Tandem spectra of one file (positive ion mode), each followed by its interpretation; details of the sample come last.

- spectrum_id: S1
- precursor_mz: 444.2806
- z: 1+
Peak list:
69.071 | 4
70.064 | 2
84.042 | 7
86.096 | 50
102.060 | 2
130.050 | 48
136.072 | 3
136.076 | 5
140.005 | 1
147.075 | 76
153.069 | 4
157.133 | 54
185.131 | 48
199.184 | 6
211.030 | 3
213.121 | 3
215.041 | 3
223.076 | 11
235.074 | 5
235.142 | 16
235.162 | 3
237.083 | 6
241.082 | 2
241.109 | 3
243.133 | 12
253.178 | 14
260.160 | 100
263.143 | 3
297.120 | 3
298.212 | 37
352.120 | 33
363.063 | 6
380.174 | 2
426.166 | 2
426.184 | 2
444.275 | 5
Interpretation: C20H38N5O6+; most likely C20H37N5O6 as [M+H]+. No structure assigned. Confidence 0.96. Elutes at 5.2 min.
Fragment ions: 86.096 = C5H12N+; 130.050 = C5H8NO3+; 136.076 = C8H10NO+; 157.133 = C8H17N2O+; 223.076 = C15H11O2+; 237.083 = C6H13N4O6+; 243.133 = C11H19N2O4+; 253.178 = C10H25N2O5+ (loss of C10H13N3O); 260.160 = C11H22N3O4+ (loss of C9H16N2O2); 298.212 = C15H28N3O3+ (loss of C5H10N2O3)

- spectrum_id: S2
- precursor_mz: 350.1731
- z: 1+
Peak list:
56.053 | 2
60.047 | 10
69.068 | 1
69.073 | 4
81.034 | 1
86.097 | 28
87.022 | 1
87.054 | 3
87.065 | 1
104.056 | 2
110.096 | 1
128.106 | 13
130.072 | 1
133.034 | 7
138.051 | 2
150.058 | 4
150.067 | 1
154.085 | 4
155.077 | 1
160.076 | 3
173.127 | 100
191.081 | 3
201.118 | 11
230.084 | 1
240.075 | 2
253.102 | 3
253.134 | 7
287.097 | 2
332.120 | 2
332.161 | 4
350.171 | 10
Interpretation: C14H28N3O5S+; most likely C14H27N3O5S as [M+H]+. No structure assigned. Likely class: Carboxylic acids and derivatives. Confidence 0.97. Elutes at 5.1 min.
Fragment ions: 86.097 = C5H12N+; 128.106 = C7H14NO+; 173.127 = C8H17N2O2+ (loss of C6H11NO3S); 350.171 = C14H28N3O5S+ (precursor)
Chance of each structure for C14H27N3O5S [M+H]+: Ser-Ile-Met, CCC(C)C(NC(=O)C(N)CO)C(=O)NC(CCSC)C(=O)O (0.11); Ser-Leu-Met, CSCCC(NC(=O)C(CC(C)C)NC(=O)C(N)CO)C(=O)O (0.06); something else (0.83)

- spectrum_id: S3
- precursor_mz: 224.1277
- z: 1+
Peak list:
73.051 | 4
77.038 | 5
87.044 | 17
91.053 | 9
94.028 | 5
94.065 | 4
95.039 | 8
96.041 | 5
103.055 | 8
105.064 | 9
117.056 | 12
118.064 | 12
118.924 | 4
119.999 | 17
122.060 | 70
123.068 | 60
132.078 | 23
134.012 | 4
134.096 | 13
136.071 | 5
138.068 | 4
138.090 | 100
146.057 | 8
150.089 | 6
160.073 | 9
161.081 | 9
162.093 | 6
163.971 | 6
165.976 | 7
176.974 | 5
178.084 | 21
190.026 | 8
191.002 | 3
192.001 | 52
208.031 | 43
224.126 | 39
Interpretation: The ion is C12H18NO3+. Confidence 1.00. Elutes at 5.2 min.
Fragment ions: 77.038 = C6H5+ (loss of C6H13NO3); 87.044 = C4H7O2+ (loss of C8H11NO); 94.028 = C5H4NO+ (loss of C7H14O2); 103.055 = C8H7+ (loss of C4H11NO3); 117.056 = C5H9O3+ (loss of C7H9N); 118.064 = C8H8N+ (loss of C4H10O3); 122.060 = C7H8NO+ (loss of C5H10O2); 134.096 = C9H12N+ (loss of C3H6O3); 138.090 = C8H12NO+ (loss of C4H6O2); 224.126 = C12H18NO3+ (precursor)

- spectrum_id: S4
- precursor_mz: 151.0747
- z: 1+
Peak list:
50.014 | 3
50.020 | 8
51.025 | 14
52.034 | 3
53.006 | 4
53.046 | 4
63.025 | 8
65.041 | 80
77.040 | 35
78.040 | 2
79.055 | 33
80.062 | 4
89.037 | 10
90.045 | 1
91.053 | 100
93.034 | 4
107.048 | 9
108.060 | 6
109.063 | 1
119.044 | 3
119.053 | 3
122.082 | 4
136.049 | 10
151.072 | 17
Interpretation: The ion is C9H11O2+. Confidence 0.94. Elutes at 5.2 min.
Fragment ions: 77.040 = C6H5+ (loss of C3H6O2); 79.055 = C6H7+ (loss of C3H4O2); 89.037 = C7H5+ (loss of C2H6O2); 91.053 = C7H7+ (loss of C2H4O2)

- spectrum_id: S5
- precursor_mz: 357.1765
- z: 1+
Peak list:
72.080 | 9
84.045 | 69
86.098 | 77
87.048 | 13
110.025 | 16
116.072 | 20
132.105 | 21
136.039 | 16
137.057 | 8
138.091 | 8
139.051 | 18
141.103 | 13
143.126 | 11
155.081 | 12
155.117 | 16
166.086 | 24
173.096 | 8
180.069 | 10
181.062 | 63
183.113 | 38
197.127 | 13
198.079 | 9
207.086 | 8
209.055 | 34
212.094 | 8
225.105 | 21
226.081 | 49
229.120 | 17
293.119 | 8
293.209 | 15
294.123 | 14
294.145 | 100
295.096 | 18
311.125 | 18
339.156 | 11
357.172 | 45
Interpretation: C15H25N4O6+; most likely C15H24N4O6 as [M+H]+. No structure assigned. Confidence 0.92. Elutes at 5.2 min.
Fragment ions: 72.080 = C4H10N+; 84.045 = C4H6NO+; 86.098 = C5H12N+; 116.072 = C5H10NO2+; 136.039 = C7H6NO2+; 137.057 = C3H9N2O4+; 138.091 = C8H12NO+; 139.051 = C6H7N2O2+; 141.103 = C7H13N2O+; 155.081 = C7H11N2O2+; 155.117 = C8H15N2O+; 166.086 = C9H12NO2+ (loss of C6H13N3O4); 173.096 = C12H13O+ (loss of C3H12N4O5); 181.062 = C8H9N2O3+ (loss of C7H16N2O3); 183.113 = C9H15N2O2+ (loss of C6H10N2O4); 197.127 = C10H17N2O2+ (loss of C5H8N2O4); 207.086 = C8H15O6+ (loss of C7H10N4); 209.055 = C9H9N2O4+ (loss of C6H16N2O2); 212.094 = C10H14NO4+ (loss of C5H11N3O2); 294.145 = C14H20N3O4+ (loss of CH5NO2); 311.125 = C14H19N2O6+ (loss of CH6N2)

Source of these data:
Source given for the study: vinegar
Mass spectrometer: Agilent 5977B,  TripleTOF5600
Run details: material: commercial vinegar
Title: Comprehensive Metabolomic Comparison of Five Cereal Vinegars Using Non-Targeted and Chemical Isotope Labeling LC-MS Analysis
